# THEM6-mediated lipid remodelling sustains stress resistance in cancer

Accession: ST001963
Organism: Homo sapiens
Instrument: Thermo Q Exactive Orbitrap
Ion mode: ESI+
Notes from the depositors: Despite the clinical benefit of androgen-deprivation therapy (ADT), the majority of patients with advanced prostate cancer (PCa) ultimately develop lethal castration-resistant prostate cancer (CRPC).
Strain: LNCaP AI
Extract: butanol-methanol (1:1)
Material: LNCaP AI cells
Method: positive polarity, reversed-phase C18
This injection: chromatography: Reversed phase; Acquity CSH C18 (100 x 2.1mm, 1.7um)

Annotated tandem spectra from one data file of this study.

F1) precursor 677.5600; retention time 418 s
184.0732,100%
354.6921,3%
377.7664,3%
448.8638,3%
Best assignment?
Lipid: SM 32:0;O2 (C37H77N2O6P, [M+H]+).

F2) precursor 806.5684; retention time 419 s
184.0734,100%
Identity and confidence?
The ion is C46H81NO8P+. Class: Glycerophospholipids.

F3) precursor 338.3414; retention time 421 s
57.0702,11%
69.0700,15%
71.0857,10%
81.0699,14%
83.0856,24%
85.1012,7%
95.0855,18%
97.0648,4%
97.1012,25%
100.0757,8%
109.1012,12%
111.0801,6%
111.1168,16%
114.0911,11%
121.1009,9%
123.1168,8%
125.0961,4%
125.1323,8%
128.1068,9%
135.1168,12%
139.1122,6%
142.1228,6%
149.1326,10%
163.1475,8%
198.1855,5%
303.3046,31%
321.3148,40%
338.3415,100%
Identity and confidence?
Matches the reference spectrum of FA 22:1 amide: C22H43NO, ion [M+H]+. (fatty acid amide)

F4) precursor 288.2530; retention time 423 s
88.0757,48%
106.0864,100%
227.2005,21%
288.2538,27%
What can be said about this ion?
C16H33NO3, seen as [M+H]+. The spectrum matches Lauryl diethanolamide, C(CO)N(CCO)C(=O)CCCCCCCCCCC (MSI level 2). Chain isomers are possible. Belongs to Lipids and lipid-like molecules > Fatty Acyls.

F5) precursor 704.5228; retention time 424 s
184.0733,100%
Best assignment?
Lipid PC 30:1 (C38H74NO8P, [M+H]+); chains and positions are not fixed.

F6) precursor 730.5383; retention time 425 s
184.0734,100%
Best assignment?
The ion is C40H77NO8P+. Class: Glycerophospholipids.

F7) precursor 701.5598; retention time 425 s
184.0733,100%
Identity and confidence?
Lipid SM 34:2;O2 (C39H77N2O6P, [M+H]+); chains and positions are not fixed.

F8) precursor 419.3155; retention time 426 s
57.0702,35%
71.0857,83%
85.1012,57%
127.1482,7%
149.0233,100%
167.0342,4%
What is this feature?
Precursor ion composition C26H43O4+; no structure assigned.

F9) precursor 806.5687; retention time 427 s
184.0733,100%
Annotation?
[M+H]+ of PC 38:6, C46H80NO8P (rule-based lipid annotation).

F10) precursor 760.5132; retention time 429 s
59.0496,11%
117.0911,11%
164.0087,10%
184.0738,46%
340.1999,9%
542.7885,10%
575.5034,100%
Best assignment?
Fragments are those of a phosphatidylserine. Mass fits PS 34:2, C40H74NO10P, as [M+H]+. Sum composition; the individual chains are not resolved.

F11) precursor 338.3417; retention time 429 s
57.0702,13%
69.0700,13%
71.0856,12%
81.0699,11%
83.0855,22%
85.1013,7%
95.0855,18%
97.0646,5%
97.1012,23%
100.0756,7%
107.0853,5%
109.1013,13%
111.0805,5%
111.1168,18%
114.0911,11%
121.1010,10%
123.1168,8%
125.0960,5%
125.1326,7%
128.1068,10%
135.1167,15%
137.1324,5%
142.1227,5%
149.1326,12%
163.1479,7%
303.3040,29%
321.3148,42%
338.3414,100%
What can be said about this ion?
[M+H]+ of FA 22:1 amide, C22H43NO; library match, given at the level the spectrum supports. (fatty acid amide)

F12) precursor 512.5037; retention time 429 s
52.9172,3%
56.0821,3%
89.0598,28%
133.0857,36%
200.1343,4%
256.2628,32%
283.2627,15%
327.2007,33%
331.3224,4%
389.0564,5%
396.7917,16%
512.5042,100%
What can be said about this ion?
No confident match or formula.

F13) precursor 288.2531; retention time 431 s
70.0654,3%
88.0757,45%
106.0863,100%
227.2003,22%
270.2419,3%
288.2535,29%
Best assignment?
C16H33NO3, seen as [M+H]+. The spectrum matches Lauryl diethanolamide, CCCCCCCCCCCC(=O)N(CCO)CCO (MSI level 2). Branching and double-bond position are not determined by this spectrum. Belongs to Lipids and lipid-like molecules / Fatty Acyls.

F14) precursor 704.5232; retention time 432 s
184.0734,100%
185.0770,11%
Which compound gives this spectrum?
Lipid PC 30:1 (C38H74NO8P, [M+H]+); chains and positions are not fixed.

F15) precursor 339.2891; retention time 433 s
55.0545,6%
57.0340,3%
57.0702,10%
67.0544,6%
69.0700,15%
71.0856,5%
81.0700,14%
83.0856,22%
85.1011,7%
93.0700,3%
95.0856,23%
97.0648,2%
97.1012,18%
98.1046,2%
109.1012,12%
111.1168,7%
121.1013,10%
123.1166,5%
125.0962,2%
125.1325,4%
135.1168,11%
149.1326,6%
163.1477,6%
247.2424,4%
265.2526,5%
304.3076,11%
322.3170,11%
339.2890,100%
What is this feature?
The ion is C21H39O3+. Class: Glycerolipids. May be an in-source fragment.

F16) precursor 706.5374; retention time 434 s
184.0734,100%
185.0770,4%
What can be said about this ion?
[M+H]+ of PC 30:0, C38H76NO8P (rule-based lipid annotation).

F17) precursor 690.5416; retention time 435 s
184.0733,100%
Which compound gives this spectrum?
Level 3: PC O-30:1 | C38H76NO7P | [M+H]+.

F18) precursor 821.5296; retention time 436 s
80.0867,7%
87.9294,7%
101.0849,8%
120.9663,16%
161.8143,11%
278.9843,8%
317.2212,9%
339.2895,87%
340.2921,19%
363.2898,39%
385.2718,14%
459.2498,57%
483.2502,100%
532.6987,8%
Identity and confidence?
Unknown.

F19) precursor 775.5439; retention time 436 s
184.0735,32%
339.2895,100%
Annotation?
Unassigned.

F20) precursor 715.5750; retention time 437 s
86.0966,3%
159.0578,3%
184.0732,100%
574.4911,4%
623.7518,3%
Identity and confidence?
sphingomyelin; SM 35:2;O2; C40H79N2O6P; [M+H]+.

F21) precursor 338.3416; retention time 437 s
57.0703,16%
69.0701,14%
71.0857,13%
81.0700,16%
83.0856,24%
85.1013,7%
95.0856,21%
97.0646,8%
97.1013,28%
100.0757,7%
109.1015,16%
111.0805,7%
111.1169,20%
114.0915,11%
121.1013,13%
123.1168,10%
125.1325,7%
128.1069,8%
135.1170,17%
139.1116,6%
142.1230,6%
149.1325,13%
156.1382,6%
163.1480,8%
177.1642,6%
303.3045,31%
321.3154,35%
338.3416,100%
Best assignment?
FA 22:1 amide, C22H43NO, [M+H]+ (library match). Double-bond position and branching are not determined. Class: fatty acid amide.

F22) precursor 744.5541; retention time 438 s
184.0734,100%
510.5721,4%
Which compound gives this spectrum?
Ion C41H79NO8P+, likely [M+H]+ of C41H78NO8P; structure open. Class: Glycerophospholipids.
